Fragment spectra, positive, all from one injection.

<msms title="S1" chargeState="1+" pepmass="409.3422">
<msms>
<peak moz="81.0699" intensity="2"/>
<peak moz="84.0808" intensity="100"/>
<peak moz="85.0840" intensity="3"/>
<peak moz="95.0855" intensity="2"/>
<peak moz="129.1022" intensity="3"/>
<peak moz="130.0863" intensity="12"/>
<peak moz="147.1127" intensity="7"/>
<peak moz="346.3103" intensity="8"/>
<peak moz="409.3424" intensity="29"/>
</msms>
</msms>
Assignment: Likely formula C24H44N2O3 ([M+H]+, ion C24H45N2O3+). Class: Carboxylic acids and derivatives. Confidence 0.99. Retention time: 6.2 min.
Peaks:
- 84.0808: C5H10N+
- 130.0863: C6H12NO2+
- 147.1127: C6H15N2O2+
- 346.3103: C23H40NO+ (loss of CH5NO2)
- 409.3424: C24H45N2O3+ (precursor)

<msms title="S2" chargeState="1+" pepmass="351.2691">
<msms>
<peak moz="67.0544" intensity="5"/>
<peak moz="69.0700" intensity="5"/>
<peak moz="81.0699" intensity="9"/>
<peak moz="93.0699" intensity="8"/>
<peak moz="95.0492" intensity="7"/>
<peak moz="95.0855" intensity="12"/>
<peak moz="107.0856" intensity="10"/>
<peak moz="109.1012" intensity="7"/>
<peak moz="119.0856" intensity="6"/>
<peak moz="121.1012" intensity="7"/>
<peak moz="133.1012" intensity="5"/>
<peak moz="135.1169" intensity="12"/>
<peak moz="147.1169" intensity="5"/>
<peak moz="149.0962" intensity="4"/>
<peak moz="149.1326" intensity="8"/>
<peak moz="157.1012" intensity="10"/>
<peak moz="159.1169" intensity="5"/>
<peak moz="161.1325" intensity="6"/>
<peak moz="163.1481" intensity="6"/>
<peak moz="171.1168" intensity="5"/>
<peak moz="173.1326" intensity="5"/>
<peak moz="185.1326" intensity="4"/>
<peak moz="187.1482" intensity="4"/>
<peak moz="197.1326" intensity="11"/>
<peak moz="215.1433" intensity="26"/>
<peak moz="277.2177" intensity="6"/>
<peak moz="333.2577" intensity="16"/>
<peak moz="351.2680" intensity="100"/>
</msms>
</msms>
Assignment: Tentative composition C25H35O+. Confidence 0.80. Retention time: 6.4 min.
Peaks:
- 67.0544: C5H7+
- 69.0700: C5H9+
- 81.0699: C6H9+
- 93.0699: C7H9+
- 95.0492: C6H7O+
- 95.0855: C7H11+
- 107.0856: C8H11+
- 109.1012: C8H13+
- 119.0856: C9H11+
- 133.1012: C10H13+
- 135.1169: C10H15+
- 147.1169: C11H15+
- 149.0962: C10H13O+
- 149.1326: C11H17+
- 157.1012: C12H13+
- 159.1169: C12H15+
- 161.1325: C12H17+
- 163.1481: C12H19+
- 171.1168: C13H15+
- 173.1326: C13H17+
- 185.1326: C14H17+
- 187.1482: C14H19+
- 197.1326: C15H17+
- 215.1433: C15H19O+
- 333.2577: C25H33+ (loss of H2O)
- 351.2680: C25H35O+ (precursor)

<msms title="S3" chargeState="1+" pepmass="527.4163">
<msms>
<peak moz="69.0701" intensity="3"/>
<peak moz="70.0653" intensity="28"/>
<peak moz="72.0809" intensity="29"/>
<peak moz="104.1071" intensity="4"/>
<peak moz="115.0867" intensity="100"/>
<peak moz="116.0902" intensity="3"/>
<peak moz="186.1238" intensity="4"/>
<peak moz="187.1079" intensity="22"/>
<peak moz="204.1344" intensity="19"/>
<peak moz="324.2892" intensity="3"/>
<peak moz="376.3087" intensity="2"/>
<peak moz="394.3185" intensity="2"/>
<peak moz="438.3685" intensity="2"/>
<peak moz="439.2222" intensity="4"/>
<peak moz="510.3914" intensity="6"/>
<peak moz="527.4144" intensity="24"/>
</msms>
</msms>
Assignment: Ion formula C28H55N4O5+; adduct and structure open. Class: Carboxylic acids and derivatives. Confidence 0.91. Retention time: 6.3 min.
Peaks:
- 70.0653: C4H8N+
- 72.0809: C4H10N+
- 104.1071: C5H14NO+
- 115.0867: C5H11N2O+
- 187.1079: C8H15N2O3+
- 204.1344: C8H18N3O3+
- 510.3914: C28H52N3O5+ (loss of NH3)
- 527.4144: C28H55N4O5+ (precursor)

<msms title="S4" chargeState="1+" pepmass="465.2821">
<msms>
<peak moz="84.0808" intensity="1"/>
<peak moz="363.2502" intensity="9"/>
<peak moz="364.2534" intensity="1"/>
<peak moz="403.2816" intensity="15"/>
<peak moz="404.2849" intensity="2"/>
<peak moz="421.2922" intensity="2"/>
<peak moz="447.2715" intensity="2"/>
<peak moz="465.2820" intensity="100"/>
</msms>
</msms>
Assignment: Likely formula C24H42O7 ([M+Na]+, ion C24H42NaO7+). Confidence 0.99. Retention time: 6.1 min.
Peaks:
- 363.2502: C20H36NaO4+
- 403.2816: C23H40NaO4+ (loss of CH2O3)
- 421.2922: C23H42NaO5+ (loss of CO2)
- 447.2715: C24H40NaO6+ (loss of H2O)
- 465.2820: C24H42NaO7+ (precursor)

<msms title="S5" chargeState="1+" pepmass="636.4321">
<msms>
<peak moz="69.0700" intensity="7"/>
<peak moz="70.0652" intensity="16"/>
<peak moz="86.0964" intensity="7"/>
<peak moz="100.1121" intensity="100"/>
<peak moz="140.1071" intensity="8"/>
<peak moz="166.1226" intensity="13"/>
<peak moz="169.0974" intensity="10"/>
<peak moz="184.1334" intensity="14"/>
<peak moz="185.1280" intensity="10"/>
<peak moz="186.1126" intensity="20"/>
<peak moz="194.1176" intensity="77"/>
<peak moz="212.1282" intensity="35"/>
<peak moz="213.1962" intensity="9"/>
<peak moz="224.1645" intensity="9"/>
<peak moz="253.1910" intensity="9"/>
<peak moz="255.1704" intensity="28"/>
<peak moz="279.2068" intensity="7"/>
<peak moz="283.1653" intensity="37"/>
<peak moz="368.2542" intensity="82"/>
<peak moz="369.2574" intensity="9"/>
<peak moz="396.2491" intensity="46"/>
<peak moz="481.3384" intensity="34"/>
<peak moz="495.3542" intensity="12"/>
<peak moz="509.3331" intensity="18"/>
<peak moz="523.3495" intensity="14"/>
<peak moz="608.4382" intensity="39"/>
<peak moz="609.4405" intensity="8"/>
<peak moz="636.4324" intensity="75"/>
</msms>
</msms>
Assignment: Likely formula C33H57N5O7 ([M+H]+, ion C33H58N5O7+). Class: Peptidomimetics. Confidence 1.00. Retention time: 6.2 min.
Peaks:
- 69.0700: C5H9+
- 70.0652: C4H8N+
- 86.0964: C5H12N+
- 100.1121: C6H14N+
- 140.1071: C8H14NO+
- 166.1226: C10H16NO+
- 169.0974: C8H13N2O2+
- 184.1334: C10H18NO2+
- 185.1280: C9H17N2O2+
- 186.1126: C9H16NO3+
- 194.1176: C11H16NO2+
- 212.1282: C11H18NO3+
- 213.1962: C12H25N2O+
- 224.1645: C13H22NO2+
- 253.1910: C14H25N2O2+
- 255.1704: C13H23N2O3+
- 279.2068: C16H27N2O2+
- 283.1653: C14H23N2O4+
- 368.2542: C19H34N3O4+
- 396.2491: C20H34N3O5+
- 481.3384: C25H45N4O5+
- 495.3542: C26H47N4O5+
- 509.3331: C26H45N4O6+
- 523.3495: C27H47N4O6+
- 608.4382: C32H58N5O6+ (loss of CO)
- 636.4324: C33H58N5O7+ (precursor)

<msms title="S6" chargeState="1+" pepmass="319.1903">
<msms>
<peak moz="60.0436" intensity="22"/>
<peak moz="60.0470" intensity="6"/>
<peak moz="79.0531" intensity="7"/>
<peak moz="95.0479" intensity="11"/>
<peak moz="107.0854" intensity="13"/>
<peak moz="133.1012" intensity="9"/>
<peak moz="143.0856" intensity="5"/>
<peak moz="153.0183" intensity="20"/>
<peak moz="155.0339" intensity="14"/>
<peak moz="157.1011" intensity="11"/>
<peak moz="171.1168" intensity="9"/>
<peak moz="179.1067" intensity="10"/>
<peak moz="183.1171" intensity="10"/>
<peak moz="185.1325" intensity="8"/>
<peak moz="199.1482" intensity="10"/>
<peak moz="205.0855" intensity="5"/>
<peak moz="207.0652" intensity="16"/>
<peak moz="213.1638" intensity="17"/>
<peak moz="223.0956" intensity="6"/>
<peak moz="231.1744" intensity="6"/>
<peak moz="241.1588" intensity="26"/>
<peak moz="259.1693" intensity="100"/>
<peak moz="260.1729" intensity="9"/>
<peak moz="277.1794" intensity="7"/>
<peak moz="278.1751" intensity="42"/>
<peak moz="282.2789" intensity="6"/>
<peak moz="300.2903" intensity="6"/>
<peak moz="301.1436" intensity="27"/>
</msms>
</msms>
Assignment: Ion formula C19H27O4+; adduct and structure open. Confidence 0.94. Retention time: 6.3 min.
Peaks:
- 107.0854: C8H11+
- 133.1012: C10H13+
- 143.0856: C11H11+
- 153.0183: C7H5O4+
- 155.0339: C7H7O4+
- 157.1011: C12H13+
- 171.1168: C13H15+
- 179.1067: C11H15O2+
- 183.1171: C14H15+
- 185.1325: C14H17+
- 199.1482: C15H19+
- 205.0855: C12H13O3+
- 207.0652: C11H11O4+
- 213.1638: C16H21+
- 223.0956: C12H15O4+ (loss of C7H12)
- 231.1744: C16H23O+ (loss of C3H4O3)
- 241.1588: C17H21O+ (loss of C2H6O3)
- 259.1693: C17H23O2+ (loss of C2H4O2)
- 277.1794: C17H25O3+ (loss of C2H2O)
Ranked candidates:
- CC(=O)OC1CCC2C3CCC4OC(=O)C=CC4C3CCC12C as [M+H]+ (0.31)
- C=C1C(=O)OC2C1CCC(C)(OC(C)=O)C1(C)CCC(=C)C21C as [M+H]+ (0.20)
- CC(=O)OC1CCC2C3CCC(C(C)=O)C(C(=O)O)C3CCC12C as [M+H-H2O]+ (0.08)
- something else (0.41)

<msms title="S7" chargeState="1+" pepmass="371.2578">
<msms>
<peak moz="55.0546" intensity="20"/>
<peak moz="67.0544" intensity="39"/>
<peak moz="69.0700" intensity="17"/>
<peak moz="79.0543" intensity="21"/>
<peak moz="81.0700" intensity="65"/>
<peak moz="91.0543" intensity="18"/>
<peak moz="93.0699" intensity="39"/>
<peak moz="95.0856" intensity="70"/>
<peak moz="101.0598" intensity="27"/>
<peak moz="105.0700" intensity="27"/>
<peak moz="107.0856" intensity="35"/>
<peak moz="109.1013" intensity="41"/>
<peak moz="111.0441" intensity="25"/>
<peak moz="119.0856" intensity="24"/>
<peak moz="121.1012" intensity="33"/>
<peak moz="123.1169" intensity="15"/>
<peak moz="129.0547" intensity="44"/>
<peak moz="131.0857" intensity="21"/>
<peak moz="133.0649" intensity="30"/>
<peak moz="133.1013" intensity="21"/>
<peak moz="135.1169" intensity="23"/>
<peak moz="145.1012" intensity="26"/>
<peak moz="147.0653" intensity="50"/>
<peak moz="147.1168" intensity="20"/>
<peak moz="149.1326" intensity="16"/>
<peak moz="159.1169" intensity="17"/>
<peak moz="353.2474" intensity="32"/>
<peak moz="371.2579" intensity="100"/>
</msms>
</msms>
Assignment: Ion formula C24H35O3+; adduct and structure open. Confidence 0.98. Retention time: 6.4 min.
Peaks:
- 55.0546: C4H7+
- 67.0544: C5H7+
- 69.0700: C5H9+
- 79.0543: C6H7+
- 81.0700: C6H9+
- 91.0543: C7H7+
- 93.0699: C7H9+
- 95.0856: C7H11+
- 101.0598: C5H9O2+
- 105.0700: C8H9+
- 107.0856: C8H11+
- 109.1013: C8H13+
- 111.0441: C6H7O2+
- 119.0856: C9H11+
- 123.1169: C9H15+
- 129.0547: C6H9O3+
- 131.0857: C10H11+
- 133.0649: C9H9O+
- 133.1013: C10H13+
- 135.1169: C10H15+
- 145.1012: C11H13+
- 147.1168: C11H15+
- 149.1326: C11H17+
- 159.1169: C12H15+
- 353.2474: C24H33O2+ (loss of H2O)
- 371.2579: C24H35O3+ (precursor)

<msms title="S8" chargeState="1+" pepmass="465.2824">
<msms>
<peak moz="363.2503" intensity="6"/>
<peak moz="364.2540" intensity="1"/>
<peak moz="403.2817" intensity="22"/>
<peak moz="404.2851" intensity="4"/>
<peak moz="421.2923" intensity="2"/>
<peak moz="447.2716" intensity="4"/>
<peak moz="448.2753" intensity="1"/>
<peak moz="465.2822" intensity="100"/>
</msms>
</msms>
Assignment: Likely formula C24H42O7 ([M+Na]+, ion C24H42NaO7+). Confidence 0.99. Retention time: 6.4 min.
Peaks:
- 363.2503: C20H36NaO4+
- 403.2817: C23H40NaO4+ (loss of CH2O3)
- 421.2923: C23H42NaO5+ (loss of CO2)
- 447.2716: C24H40NaO6+ (loss of H2O)
- 465.2822: C24H42NaO7+ (precursor)

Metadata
Organism or sample type: Alternaria
Instrument: Q Exactive
This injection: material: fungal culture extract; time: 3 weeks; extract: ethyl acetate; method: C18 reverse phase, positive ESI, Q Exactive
Study: Chemical and Genetic Fungal Diversity
Repository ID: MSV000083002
